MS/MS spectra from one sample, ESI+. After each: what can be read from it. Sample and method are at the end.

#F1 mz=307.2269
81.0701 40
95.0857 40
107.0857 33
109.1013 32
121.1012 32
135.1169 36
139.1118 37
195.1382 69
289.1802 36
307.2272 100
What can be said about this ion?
Composition C19H31O3+; not identified further. RT 9.6 min.
Assigned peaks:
81.0701 C6H9+
95.0857 C7H11+
107.0857 C8H11+
109.1013 C8H13+
135.1169 C10H15+
139.1118 C9H15O+
195.1382 C12H19O2+
307.2272 precursor

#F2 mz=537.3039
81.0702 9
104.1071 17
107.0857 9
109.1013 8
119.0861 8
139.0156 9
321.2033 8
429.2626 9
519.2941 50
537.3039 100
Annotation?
Likely formula C27H46O9 ([M+Na]+, ion C27H46NaO9+). RT 9.5 min.
Assigned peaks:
81.0702 C6H9+
107.0857 C8H11+
109.1013 C8H13+
119.0861 C9H11+
321.2033 C17H30NaO4+
519.2941 C27H44NaO8+ (loss of H2O)
537.3039 precursor

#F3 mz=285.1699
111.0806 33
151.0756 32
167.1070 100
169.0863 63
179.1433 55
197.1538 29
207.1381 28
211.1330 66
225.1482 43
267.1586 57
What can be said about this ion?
Composition C15H25O5+; not identified further. RT 9.9 min.
Assigned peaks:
111.0806 C7H11O+
151.0756 C9H11O2+
167.1070 C10H15O2+
169.0863 C9H13O3+
179.1433 C12H19O+
197.1538 C12H21O2+ (loss of C3H4O3)
207.1381 C13H19O2+ (loss of C2H6O3)
211.1330 C12H19O3+ (loss of C3H6O2)
225.1482 C13H21O3+ (loss of C2H4O2)
267.1586 C15H23O4+ (loss of H2O)

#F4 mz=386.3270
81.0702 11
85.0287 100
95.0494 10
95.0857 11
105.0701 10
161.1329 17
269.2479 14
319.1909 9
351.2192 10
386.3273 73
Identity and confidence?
[M+H]+ of CAR 15:0, C22H43NO4 (rule-based lipid annotation). RT 9.8 min.
Assigned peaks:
81.0702 C6H9+
85.0287 C4H5O2+
95.0494 C6H7O+
95.0857 C7H11+
105.0701 C8H9+
161.1329 C12H17+
269.2479 C17H33O2+
386.3273 precursor

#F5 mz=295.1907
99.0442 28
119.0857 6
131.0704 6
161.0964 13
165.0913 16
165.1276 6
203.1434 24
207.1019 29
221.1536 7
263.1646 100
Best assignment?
Likely formula C17H26O4 ([M+H]+, ion C17H27O4+). RT 9.7 min.
Assigned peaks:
99.0442 C5H7O2+
119.0857 C9H11+
131.0704 C6H11O3+
161.0964 C11H13O+
165.0913 C10H13O2+
165.1276 C11H17O+
203.1434 C14H19O+ (loss of C3H8O3)
207.1019 C12H15O3+ (loss of C5H12O)
221.1536 C14H21O2+ (loss of C3H6O2)
263.1646 C16H23O3+ (loss of CH4O)

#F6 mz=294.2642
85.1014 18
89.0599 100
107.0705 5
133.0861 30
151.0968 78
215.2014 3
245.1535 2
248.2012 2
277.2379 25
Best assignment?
Likely formula C15H32O4 ([M+NH4]+, ion C15H36NO4+). Likely class: Organooxygen compounds. RT 9.9 min.
Candidates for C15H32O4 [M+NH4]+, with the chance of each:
2-[2-(2-nonoxyethoxy)ethoxy]ethanol, CCCCCCCCCOCCOCCOCCO: 0.45
2-[2-[2-(7-methyloctoxy)ethoxy]ethoxy]ethanol, CC(C)CCCCCCOCCOCCOCCO: 0.04
other: 0.51
Assigned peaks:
85.1014 C6H13+
107.0705 C4H11O3+
151.0968 C6H15O4+
277.2379 C15H33O4+ (loss of NH3)

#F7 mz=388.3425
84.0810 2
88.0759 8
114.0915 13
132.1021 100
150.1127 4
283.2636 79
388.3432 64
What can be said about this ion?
Composition C22H46NO4+; not identified further. Likely class: Fatty Acyls. RT 9.9 min.
Assigned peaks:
88.0759 C4H10NO+
114.0915 C6H12NO+
132.1021 C6H14NO2+
283.2636 C18H35O2+
388.3432 precursor

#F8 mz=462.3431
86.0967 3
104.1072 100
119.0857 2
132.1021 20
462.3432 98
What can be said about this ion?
Composition C24H48NO7+; not identified further. RT 9.5 min.
Assigned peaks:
104.1072 C5H14NO+
132.1021 C6H14NO2+
462.3432 precursor

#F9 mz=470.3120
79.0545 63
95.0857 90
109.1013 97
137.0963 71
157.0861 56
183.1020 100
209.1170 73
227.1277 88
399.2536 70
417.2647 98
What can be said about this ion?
Composition C25H44NO7+; not identified further. RT 9.7 min.
Assigned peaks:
79.0545 C6H7+
95.0857 C7H11+
109.1013 C8H13+
137.0963 C9H13O+
157.0861 C8H13O3+
183.1020 C10H15O3+
209.1170 C12H17O3+
227.1277 C12H19O4+
399.2536 C25H35O4+ (loss of H9NO3)
417.2647 C25H37O5+ (loss of 2 H2O + NH3)

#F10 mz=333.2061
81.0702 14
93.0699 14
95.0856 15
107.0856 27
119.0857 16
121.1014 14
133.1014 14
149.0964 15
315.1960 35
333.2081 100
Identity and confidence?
Level 3: related to the [M+H-H2O]+ ion of 12,15-dihydroxy-7-methyl-8-oxabicyclo[11.3.0]hexadeca-2,10-dien-9-one, CC1CCCC=CC2CC(O)CC2C(O)C=CC(=O)O1, with +C4H6O (+70.0419 Da). Ion formula C20H29O4+. Treat the relationship as a lead only. RT 9.6 min.
Assigned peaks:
81.0702 C6H9+
93.0699 C7H9+
95.0856 C7H11+
107.0856 C8H11+
119.0857 C9H11+
149.0964 C10H13O+
315.1960 C20H27O3+ (loss of H2O)
333.2081 precursor

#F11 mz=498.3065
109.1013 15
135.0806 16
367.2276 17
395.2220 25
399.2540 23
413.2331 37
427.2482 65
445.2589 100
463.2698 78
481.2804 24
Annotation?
Composition C26H44NO8+; not identified further. RT 9.5 min.
Assigned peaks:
109.1013 C8H13+
367.2276 C24H31O3+
395.2220 C25H31O4+
399.2540 C25H35O4+ (loss of CH9NO4)
413.2331 C25H33O5+ (loss of CH11NO3)
427.2482 C26H35O5+ (loss of H9NO3)
445.2589 C26H37O6+ (loss of 2 H2O + NH3)
463.2698 C26H39O7+ (loss of H2O + NH3)
481.2804 C26H41O8+ (loss of NH3)

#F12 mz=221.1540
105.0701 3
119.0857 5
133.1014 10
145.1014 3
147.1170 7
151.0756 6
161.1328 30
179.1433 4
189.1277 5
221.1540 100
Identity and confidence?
Level 3: related to the [M+H-2H2O]+ ion of Canangalia H, COC(=O)C=C(C)CCC1C(C)(O)CCC(O)C1(C)C, with -C2H4 (-28.0313 Da). That gives C14H21O2+. The formula is firmer than the structure. RT 9.5 min.
Assigned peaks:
105.0701 C8H9+
119.0857 C9H11+
147.1170 C11H15+ (loss of C3H6O2)
151.0756 C9H11O2+ (loss of C5H10)
161.1328 C12H17+ (loss of C2H4O2)
189.1277 C13H17O+ (loss of CH4O)
221.1540 precursor

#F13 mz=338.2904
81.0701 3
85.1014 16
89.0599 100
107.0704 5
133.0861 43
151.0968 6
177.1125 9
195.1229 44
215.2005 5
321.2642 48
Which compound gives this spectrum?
Likely formula C17H36O5 ([M+NH4]+, ion C17H40NO5+). Likely class: Organooxygen compounds. RT 9.9 min.
Candidates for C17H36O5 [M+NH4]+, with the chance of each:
2-[2-[2-(2-nonoxyethoxy)ethoxy]ethoxy]ethanol, CCCCCCCCCOCCOCCOCCOCCO: 0.34
2-[2-[2-[2-(7-methyloctoxy)ethoxy]ethoxy]ethoxy]ethanol, CC(C)CCCCCCOCCOCCOCCOCCO: 0.06
other: 0.60
Assigned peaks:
85.1014 C6H13+
107.0704 C4H11O3+
151.0968 C6H15O4+
195.1229 C8H19O5+
321.2642 C17H37O5+ (loss of NH3)

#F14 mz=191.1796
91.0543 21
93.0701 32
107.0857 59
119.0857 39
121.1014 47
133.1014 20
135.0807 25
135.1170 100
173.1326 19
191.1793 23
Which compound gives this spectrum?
Composition C14H23+; not identified further. RT 9.5 min.
Assigned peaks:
91.0543 C7H7+
93.0701 C7H9+ (loss of C7H14)
107.0857 C8H11+ (loss of C6H12)
119.0857 C9H11+ (loss of C5H12)
135.1170 C10H15+ (loss of C4H8)
191.1793 precursor

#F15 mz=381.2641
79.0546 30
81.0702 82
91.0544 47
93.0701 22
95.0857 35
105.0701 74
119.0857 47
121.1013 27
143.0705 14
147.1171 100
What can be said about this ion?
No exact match. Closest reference: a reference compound, CC1C2=CC(=O)OC2(O)CC2C1C(O)CC1C(C)(CO)CCCC21C ([M+H]+ 351.2166), shifted by +30.0470 (+C2H6). So [M+H]+ of C22H36O5. The formula is firmer than the structure. RT 9.5 min.
Assigned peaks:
79.0546 C6H7+
81.0702 C6H9+
91.0544 C7H7+
93.0701 C7H9+
95.0857 C7H11+
105.0701 C8H9+
119.0857 C9H11+
147.1171 C11H15+

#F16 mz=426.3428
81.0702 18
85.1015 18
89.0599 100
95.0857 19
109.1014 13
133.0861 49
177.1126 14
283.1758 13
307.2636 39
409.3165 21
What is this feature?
Likely formula C21H44O7 ([M+NH4]+, ion C21H48NO7+). Likely class: Organooxygen compounds. RT 9.9 min.
Candidates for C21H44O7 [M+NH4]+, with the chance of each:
CCCCCCCCCOCCOCCOCCOCCOCCOCCO: 0.49
other: 0.51
Assigned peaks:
81.0702 C6H9+
85.1015 C6H13+
89.0599 C4H9O2+
95.0857 C7H11+
109.1014 C8H13+
177.1126 C8H17O4+
283.1758 C12H27O7+
307.2636 C20H35O2+
409.3165 C21H45O7+ (loss of NH3)

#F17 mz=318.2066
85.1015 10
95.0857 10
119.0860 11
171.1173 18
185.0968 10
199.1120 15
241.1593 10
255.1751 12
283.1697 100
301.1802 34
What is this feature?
Composition C19H28NO3+; not identified further. RT 9.6 min.
Assigned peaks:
85.1015 C6H13+
95.0857 C7H11+
119.0860 C9H11+
171.1173 C13H15+
185.0968 C13H13O+
199.1120 C14H15O+
241.1593 C17H21O+ (loss of C2H7NO2)
255.1751 C18H23O+ (loss of CH5NO2)
283.1697 C19H23O2+ (loss of H2O + NH3)
301.1802 C19H25O3+ (loss of NH3)

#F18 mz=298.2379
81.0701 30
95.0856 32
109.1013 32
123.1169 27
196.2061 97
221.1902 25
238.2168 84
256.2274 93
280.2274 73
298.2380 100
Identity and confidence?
Composition C17H32NO3+; not identified further. RT 10.0 min.
Assigned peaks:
81.0701 C6H9+
95.0856 C7H11+
109.1013 C8H13+
123.1169 C9H15+
196.2061 C13H26N+
221.1902 C15H25O+ (loss of C2H7NO2)
238.2168 C15H28NO+ (loss of C2H4O2)
256.2274 C15H30NO2+ (loss of C2H2O)
280.2274 C17H30NO2+ (loss of H2O)
298.2380 precursor

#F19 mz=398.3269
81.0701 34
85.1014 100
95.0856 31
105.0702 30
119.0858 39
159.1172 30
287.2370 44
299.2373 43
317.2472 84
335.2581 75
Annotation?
Best ion formula, uncertain: C23H44NO4+. RT 9.6 min.
Assigned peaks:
81.0701 C6H9+
85.1014 C6H13+
95.0856 C7H11+
105.0702 C8H9+
119.0858 C9H11+
159.1172 C12H15+
287.2370 C20H31O+
299.2373 C21H31O+ (loss of C2H13NO3)
317.2472 C21H33O2+ (loss of C2H11NO2)
335.2581 C21H35O3+ (loss of C2H9NO)

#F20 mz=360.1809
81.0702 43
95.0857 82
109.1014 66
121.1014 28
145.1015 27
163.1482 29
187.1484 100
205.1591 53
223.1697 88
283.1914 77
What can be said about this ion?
Composition C20H26NO5+; not identified further. RT 9.9 min.
Assigned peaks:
81.0702 C6H9+
95.0857 C7H11+
109.1014 C8H13+
163.1482 C12H19+
187.1484 C14H19+
205.1591 C14H21O+
223.1697 C14H23O2+

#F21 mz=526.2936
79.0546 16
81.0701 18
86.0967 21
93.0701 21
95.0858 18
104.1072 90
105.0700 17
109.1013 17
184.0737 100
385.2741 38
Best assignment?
Composition C27H45NO7P+; not identified further. Likely class: Glycerophospholipids. RT 9.8 min.
Assigned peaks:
79.0546 C6H7+
81.0701 C6H9+
86.0967 C5H12N+
93.0701 C7H9+
95.0858 C7H11+
104.1072 C5H14NO+
105.0700 C8H9+
109.1013 C8H13+
184.0737 C5H15NO4P+
385.2741 C25H37O3+

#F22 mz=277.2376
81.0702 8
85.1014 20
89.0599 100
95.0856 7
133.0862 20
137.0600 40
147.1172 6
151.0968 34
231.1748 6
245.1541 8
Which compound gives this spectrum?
Likely formula C15H32O4 ([M+H]+, ion C15H33O4+). RT 9.9 min.
Candidates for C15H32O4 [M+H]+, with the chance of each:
2-[2-(2-nonoxyethoxy)ethoxy]ethanol, CCCCCCCCCOCCOCCOCCO: 0.44
other: 0.56
Assigned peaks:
81.0702 C6H9+
85.1014 C6H13+
95.0856 C7H11+
147.1172 C11H15+
151.0968 C6H15O4+

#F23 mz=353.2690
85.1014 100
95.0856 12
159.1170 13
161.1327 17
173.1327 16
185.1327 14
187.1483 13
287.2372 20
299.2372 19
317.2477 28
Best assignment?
Composition C21H37O4+; not identified further. RT 9.6 min.
Assigned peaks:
85.1014 C6H13+
95.0856 C7H11+
159.1170 C12H15+
161.1327 C12H17+
173.1327 C13H17+
185.1327 C14H17+
187.1483 C14H19+
287.2372 C20H31O+ (loss of CH6O3)
299.2372 C21H31O+ (loss of 3 H2O)
317.2477 C21H33O2+ (loss of 2 H2O)

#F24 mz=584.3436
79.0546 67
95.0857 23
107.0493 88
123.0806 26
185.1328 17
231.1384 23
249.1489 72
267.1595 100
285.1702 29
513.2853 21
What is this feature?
Likely formula C30H46O10 ([M+NH4]+, ion C30H50NO10+). RT 9.8 min.
Assigned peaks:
79.0546 C6H7+
95.0857 C7H11+
107.0493 C7H7O+
123.0806 C8H11O+
185.1328 C14H17+
231.1384 C15H19O2+
249.1489 C15H21O3+
267.1595 C15H23O4+
285.1702 C15H25O5+
513.2853 C30H41O7+ (loss of H9NO3)

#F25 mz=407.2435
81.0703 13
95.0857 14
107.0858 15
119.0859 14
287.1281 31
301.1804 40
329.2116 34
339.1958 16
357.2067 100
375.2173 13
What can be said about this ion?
Likely formula C23H34O6 ([M+H]+, ion C23H35O6+). RT 9.8 min.
Assigned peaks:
81.0703 C6H9+
95.0857 C7H11+
107.0858 C8H11+
119.0859 C9H11+
301.1804 C19H25O3+
329.2116 C21H29O3+ (loss of C2H6O3)
339.1958 C22H27O3+ (loss of CH8O3)
357.2067 C22H29O4+ (loss of CH6O2)
375.2173 C22H31O5+ (loss of CH4O)

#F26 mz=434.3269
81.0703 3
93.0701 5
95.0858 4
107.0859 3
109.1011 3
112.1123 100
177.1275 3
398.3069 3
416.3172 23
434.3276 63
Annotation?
Composition C26H44NO4+; not identified further. Likely class: Steroids and steroid derivatives. RT 9.5 min.
Assigned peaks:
93.0701 C7H9+
112.1123 C7H14N+
416.3172 C26H42NO3+ (loss of H2O)
434.3276 precursor

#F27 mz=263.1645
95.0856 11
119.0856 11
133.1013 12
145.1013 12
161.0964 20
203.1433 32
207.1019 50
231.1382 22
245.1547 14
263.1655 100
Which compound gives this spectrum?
Composition C16H23O3+; not identified further. RT 9.7 min.
Assigned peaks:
95.0856 C7H11+
119.0856 C9H11+
161.0964 C11H13O+
203.1433 C14H19O+ (loss of C2H4O2)
207.1019 C12H15O3+ (loss of C4H8)
231.1382 C15H19O2+ (loss of CH4O)
245.1547 C16H21O2+ (loss of H2O)
263.1655 precursor

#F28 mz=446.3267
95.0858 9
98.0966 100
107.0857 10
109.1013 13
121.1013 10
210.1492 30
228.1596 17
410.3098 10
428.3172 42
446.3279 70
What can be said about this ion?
Composition C27H44NO4+; not identified further. RT 10.0 min.
Assigned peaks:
95.0858 C7H11+
98.0966 C6H12N+
107.0857 C8H11+
109.1013 C8H13+
210.1492 C12H20NO2+
228.1596 C12H22NO3+
428.3172 C27H42NO3+ (loss of H2O)
446.3279 precursor

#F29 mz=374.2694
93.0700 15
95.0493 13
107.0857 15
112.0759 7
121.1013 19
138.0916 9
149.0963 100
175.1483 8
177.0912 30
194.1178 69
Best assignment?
Composition C23H36NO3+; not identified further. RT 10.0 min.
Assigned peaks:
93.0700 C7H9+
95.0493 C6H7O+
107.0857 C8H11+
112.0759 C6H10NO+
138.0916 C8H12NO+
149.0963 C10H13O+
175.1483 C13H19+
177.0912 C11H13O2+
194.1178 C11H16NO2+

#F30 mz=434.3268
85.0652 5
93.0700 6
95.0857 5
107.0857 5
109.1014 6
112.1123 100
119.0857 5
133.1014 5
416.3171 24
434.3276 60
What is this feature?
Composition C26H44NO4+; not identified further. RT 9.9 min.
Assigned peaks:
85.0652 C5H9O+
93.0700 C7H9+
95.0857 C7H11+
107.0857 C8H11+
109.1014 C8H13+
112.1123 C7H14N+
119.0857 C9H11+
416.3171 C26H42NO3+ (loss of H2O)
434.3276 precursor

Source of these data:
Source given for the study: Ocean Environmental Samples
Mass spectrometer: Q Exactive
Method: Q Exactive
Project: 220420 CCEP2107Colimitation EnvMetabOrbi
Tags: Ocean
